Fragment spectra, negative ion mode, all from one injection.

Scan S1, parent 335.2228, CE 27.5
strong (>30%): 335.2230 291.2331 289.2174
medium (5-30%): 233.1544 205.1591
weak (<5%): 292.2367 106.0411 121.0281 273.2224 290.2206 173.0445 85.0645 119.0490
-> Composition C20H31O4-; not identified further.
Peaks:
205.1591 C14H21O-
233.1544 C15H21O2-
273.2224 C19H29O- (loss of CH2O3)
289.2174 C19H29O2- (loss of CH2O2)
291.2331 C19H31O2- (loss of CO2)
335.2230 precursor

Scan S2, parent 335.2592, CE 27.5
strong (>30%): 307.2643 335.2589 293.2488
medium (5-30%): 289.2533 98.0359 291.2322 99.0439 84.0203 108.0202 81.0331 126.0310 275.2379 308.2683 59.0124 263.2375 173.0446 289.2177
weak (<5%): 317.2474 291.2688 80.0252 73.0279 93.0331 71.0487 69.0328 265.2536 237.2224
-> Composition C21H35O3-; not identified further.
Peaks:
263.2375 C18H31O- (loss of C3H4O2)
275.2379 C19H31O- (loss of C2H4O2)
289.2177 C19H29O2- (loss of C2H6O)
289.2533 C20H33O- (loss of CH2O2)
291.2688 C20H35O- (loss of CO2)
293.2488 C19H33O2- (loss of C2H2O)
307.2643 C20H35O2- (loss of CO)
335.2589 precursor

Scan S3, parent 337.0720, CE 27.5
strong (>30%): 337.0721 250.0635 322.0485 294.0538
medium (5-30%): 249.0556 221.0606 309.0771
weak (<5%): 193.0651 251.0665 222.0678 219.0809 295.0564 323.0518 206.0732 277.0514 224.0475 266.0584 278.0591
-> Likely formula C19H14O6 ([M-H]-, ion C19H13O6-).
Peaks:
193.0651 C14H9O-
219.0809 C16H11O-
221.0606 C15H9O2-
249.0556 C16H9O3- (loss of C3H4O3)
250.0635 C16H10O3-•
294.0538 C17H10O5-•
309.0771 C18H13O5- (loss of CO)
322.0485 C18H10O6-•
337.0721 precursor

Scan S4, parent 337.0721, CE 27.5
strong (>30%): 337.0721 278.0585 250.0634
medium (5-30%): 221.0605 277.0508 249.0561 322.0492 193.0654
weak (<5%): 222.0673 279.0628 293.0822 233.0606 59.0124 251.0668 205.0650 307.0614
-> Composition C19H13O6-; not identified further.
Peaks:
193.0654 C14H9O-
221.0605 C15H9O2-
249.0561 C16H9O3- (loss of C3H4O3)
250.0634 C16H10O3-•
277.0508 C17H9O4- (loss of C2H4O2)
278.0585 C17H10O4-•
293.0822 C18H13O4- (loss of CO2)
322.0492 C18H10O6-•
337.0721 precursor

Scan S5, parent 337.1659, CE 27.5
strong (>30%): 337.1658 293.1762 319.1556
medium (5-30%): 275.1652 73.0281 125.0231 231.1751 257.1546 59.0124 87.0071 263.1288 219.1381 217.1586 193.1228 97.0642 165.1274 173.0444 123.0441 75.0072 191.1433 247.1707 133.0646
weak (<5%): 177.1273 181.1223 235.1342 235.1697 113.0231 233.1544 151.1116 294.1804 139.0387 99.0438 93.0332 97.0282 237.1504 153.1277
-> Composition C18H25O6-; not identified further.
Peaks:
193.1228 C12H17O2-
231.1751 C16H23O-
233.1544 C15H21O2-
235.1342 C14H19O3-
235.1697 C15H23O2-
237.1504 C14H21O3-
247.1707 C16H23O2- (loss of C2H2O4)
257.1546 C17H21O2- (loss of CH4O4)
263.1288 C15H19O4- (loss of C3H6O2)
275.1652 C17H23O3- (loss of CH2O3)
293.1762 C17H25O4- (loss of CO2)
319.1556 C18H23O5- (loss of H2O)
337.1658 precursor

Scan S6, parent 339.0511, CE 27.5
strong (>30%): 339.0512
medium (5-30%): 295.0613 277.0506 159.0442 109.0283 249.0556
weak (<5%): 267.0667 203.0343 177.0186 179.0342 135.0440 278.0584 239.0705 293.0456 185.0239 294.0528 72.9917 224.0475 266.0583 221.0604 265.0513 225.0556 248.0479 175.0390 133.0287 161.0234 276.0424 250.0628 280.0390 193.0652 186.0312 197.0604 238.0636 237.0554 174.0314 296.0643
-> Composition C18H11O7-; not identified further.
Peaks:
133.0287 C8H5O2-
177.0186 C9H5O4-
193.0652 C14H9O-
203.0343 C11H7O4-
221.0604 C15H9O2-
224.0475 C14H8O3-•
225.0556 C14H9O3-
237.0554 C15H9O3-
249.0556 C16H9O3- (loss of C2H2O4)
265.0513 C16H9O4- (loss of C2H2O3)
266.0583 C16H10O4-•
267.0667 C16H11O4- (loss of C2O3)
277.0506 C17H9O4- (loss of CH2O3)
278.0584 C17H10O4-•
293.0456 C17H9O5- (loss of CH2O2)
294.0528 C17H10O5-•
295.0613 C17H11O5- (loss of CO2)
339.0512 precursor

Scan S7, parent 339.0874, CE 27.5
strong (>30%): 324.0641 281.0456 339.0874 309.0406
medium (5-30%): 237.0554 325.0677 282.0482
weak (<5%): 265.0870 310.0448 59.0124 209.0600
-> Composition C19H15O6-; not identified further.
Peaks:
237.0554 C15H9O3-
265.0870 C17H13O3- (loss of C2H2O3)
281.0456 C16H9O5- (loss of C3H6O)
309.0406 C17H9O6- (loss of C2H6)
324.0641 C18H12O6-•
339.0874 precursor

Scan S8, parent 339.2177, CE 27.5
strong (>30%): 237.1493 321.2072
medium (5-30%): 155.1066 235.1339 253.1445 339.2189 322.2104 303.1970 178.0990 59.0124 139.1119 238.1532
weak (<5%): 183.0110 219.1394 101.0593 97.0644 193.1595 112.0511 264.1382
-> Likely formula C19H32O5 ([M-H]-, ion C19H31O5-).
Peaks:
219.1394 C14H19O2-
235.1339 C14H19O3-
237.1493 C14H21O3-
253.1445 C14H21O4- (loss of C5H10O)
303.1970 C19H27O3- (loss of 2 H2O)
321.2072 C19H29O4- (loss of H2O)
339.2189 precursor

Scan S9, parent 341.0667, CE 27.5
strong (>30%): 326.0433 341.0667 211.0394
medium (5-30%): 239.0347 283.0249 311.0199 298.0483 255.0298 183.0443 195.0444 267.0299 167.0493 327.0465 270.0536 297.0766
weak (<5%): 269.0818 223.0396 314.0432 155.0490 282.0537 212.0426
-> Likely formula C18H14O7 ([M-H]-, ion C18H13O7-).
Peaks:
195.0444 C13H7O2-
211.0394 C13H7O3-
269.0818 C16H13O4- (loss of C2O3)
297.0766 C17H13O5- (loss of CO2)
298.0483 C16H10O6-•
326.0433 C17H10O7-•
341.0667 precursor

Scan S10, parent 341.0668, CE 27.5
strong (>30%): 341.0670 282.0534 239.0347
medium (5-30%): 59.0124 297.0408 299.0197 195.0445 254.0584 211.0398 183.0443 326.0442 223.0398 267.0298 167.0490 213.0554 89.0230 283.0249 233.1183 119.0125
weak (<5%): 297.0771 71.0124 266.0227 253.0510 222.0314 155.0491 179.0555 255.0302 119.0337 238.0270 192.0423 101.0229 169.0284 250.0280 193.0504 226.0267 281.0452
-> Composition C18H13O7-; not identified further.
Peaks:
193.0504 C10H9O4-
195.0445 C13H7O2-
211.0398 C13H7O3-
213.0554 C13H9O3-
253.0510 C15H9O4- (loss of C3H4O3)
254.0584 C15H10O4-•
281.0452 C16H9O5- (loss of C2H4O2)
282.0534 C16H10O5-•
297.0408 C16H9O6- (loss of C2H4O)
297.0771 C17H13O5- (loss of CO2)
326.0442 C17H10O7-•
341.0670 precursor

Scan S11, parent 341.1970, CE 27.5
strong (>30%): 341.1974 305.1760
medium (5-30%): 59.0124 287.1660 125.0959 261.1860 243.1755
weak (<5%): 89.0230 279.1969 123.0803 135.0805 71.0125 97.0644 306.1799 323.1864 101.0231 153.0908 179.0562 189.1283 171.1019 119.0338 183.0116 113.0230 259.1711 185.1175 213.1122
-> Likely formula C18H30O6 ([M-H]-, ion C18H29O6-).
Peaks:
179.0562 C6H11O6-
189.1283 C13H17O-
243.1755 C17H23O- (loss of CH6O5)
261.1860 C17H25O2- (loss of CH4O4)
279.1969 C17H27O3- (loss of CH2O3)
287.1660 C18H23O3- (loss of 3 H2O)
305.1760 C18H25O4- (loss of 2 H2O)
323.1864 C18H27O5- (loss of H2O)
341.1974 precursor

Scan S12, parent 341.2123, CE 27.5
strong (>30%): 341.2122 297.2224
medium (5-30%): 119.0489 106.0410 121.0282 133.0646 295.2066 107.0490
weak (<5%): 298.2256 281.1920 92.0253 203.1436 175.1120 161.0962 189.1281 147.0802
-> C22H30O3, seen as [M-H]-. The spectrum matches 2-Hydroxy-6-[(8Z,11Z)-8,11,14-pentadecatrien-1-yl]benzoic acid, C=CCC=CCC=CCCCCCCCc1cccc(O)c1C(=O)O (MSI level 2). Branching and double-bond position are not determined by this spectrum.
Peaks:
189.1281 C13H17O-
203.1436 C14H19O-
281.1920 C20H25O- (loss of C2H4O2)
295.2066 C21H27O- (loss of CH2O2)
297.2224 C21H29O- (loss of CO2)
341.2122 precursor

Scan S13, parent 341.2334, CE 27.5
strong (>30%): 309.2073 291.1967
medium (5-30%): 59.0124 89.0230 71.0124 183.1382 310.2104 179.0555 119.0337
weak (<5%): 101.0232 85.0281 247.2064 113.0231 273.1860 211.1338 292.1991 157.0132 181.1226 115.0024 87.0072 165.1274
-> Likely formula C19H34O5 ([M-H]-, ion C19H33O5-).
Peaks:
291.1967 C18H27O3- (loss of CH6O2)
309.2073 C18H29O4- (loss of CH4O)
Candidates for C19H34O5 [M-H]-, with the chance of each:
0.19 13-Hydroxy-9-methoxy-10-oxo-11-octadecenoic acid, CCCCCC(O)C=CC(=O)C(CCCCCCCC(=O)O)OC
0.04 9-hydroxy-13-methoxy-12-oxooctadec-10-enoic acid, CCCCCC(OC)C(=O)C=CC(O)CCCCCCCC(=O)O
0.77 something else

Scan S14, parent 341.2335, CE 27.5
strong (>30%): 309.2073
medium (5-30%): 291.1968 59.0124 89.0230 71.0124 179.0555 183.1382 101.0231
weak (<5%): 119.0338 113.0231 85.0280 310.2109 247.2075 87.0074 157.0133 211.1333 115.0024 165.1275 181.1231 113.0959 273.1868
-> Likely formula C19H34O5 ([M-H]-, ion C19H33O5-).
Peaks:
291.1968 C18H27O3- (loss of CH6O2)
309.2073 C18H29O4- (loss of CH4O)
Candidates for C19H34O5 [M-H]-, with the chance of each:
0.19 13-Hydroxy-9-methoxy-10-oxo-11-octadecenoic acid, CCCCCC(O)C=CC(=O)C(CCCCCCCC(=O)O)OC
0.04 9-hydroxy-13-methoxy-12-oxooctadec-10-enoic acid, CCCCCC(OC)C(=O)C=CC(O)CCCCCCCC(=O)O
0.77 something else

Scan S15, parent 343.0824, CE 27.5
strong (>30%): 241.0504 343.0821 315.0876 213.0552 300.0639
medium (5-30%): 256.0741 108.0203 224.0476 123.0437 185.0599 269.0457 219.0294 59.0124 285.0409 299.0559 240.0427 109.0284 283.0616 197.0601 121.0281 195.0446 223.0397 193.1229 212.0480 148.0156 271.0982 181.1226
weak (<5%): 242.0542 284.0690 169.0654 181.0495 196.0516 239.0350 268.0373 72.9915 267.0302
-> Composition C18H15O7-; not identified further.
Peaks:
169.0654 C12H9O-
195.0446 C13H7O2-
197.0601 C13H9O2-
213.0552 C13H9O3-
219.0294 C11H7O5-
224.0476 C14H8O3-•
241.0504 C14H9O4-
256.0741 C15H12O4-•
269.0457 C15H9O5- (loss of C3H6O2)
271.0982 C16H15O4- (loss of C2O3)
283.0616 C16H11O5- (loss of C2H4O2)
285.0409 C15H9O6- (loss of C3H6O)
299.0559 C16H11O6- (loss of C2H4O)
300.0639 C16H12O6-•
315.0876 C17H15O6- (loss of CO)
343.0821 precursor

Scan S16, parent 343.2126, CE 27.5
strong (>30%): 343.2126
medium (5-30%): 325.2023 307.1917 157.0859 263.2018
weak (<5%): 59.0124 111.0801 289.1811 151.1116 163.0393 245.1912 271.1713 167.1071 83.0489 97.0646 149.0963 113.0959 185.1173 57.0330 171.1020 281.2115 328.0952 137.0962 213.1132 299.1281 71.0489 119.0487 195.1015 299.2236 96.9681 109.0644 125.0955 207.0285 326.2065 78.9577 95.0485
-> Composition C18H31O6-; not identified further.
Peaks:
163.0393 C9H7O3-
167.1071 C10H15O2-
171.1020 C9H15O3-
213.1132 C11H17O4-
245.1912 C17H25O- (loss of CH6O5)
263.2018 C17H27O2- (loss of CH4O4)
271.1713 C18H23O2- (loss of H8O4)
289.1811 C18H25O3- (loss of 3 H2O)
299.2236 C17H31O4- (loss of CO2)
307.1917 C18H27O4- (loss of 2 H2O)
325.2023 C18H29O5- (loss of H2O)
343.2126 precursor

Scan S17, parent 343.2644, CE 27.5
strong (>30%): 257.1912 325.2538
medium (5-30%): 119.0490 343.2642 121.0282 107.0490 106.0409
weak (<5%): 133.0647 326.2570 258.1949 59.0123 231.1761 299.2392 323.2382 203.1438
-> Likely formula C23H36O2 ([M-H]-, ion C23H35O2-).
Peaks:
257.1912 C18H25O- (loss of C5H10O)
325.2538 C23H33O- (loss of H2O)
343.2642 precursor
Candidates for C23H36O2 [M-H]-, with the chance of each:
0.15 CCCCC(O)C=CCC=CCCCCCCCc1cccc(O)c1 (in silico)
0.85 something else

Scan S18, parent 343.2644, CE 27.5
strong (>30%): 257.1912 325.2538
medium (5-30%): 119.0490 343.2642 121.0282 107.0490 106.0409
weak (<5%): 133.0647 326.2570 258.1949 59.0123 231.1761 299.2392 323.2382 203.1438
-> Likely formula C23H36O2 ([M-H]-, ion C23H35O2-).
Peaks:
257.1912 C18H25O- (loss of C5H10O)
325.2538 C23H33O- (loss of H2O)
343.2642 precursor
Candidates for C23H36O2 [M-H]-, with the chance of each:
0.15 CCCCC(O)C=CCC=CCCCCCCCc1cccc(O)c1 (in silico)
0.85 something else

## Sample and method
Species named by the depositors: Ginkgo biloba
Instrument: Q Exactive
Title: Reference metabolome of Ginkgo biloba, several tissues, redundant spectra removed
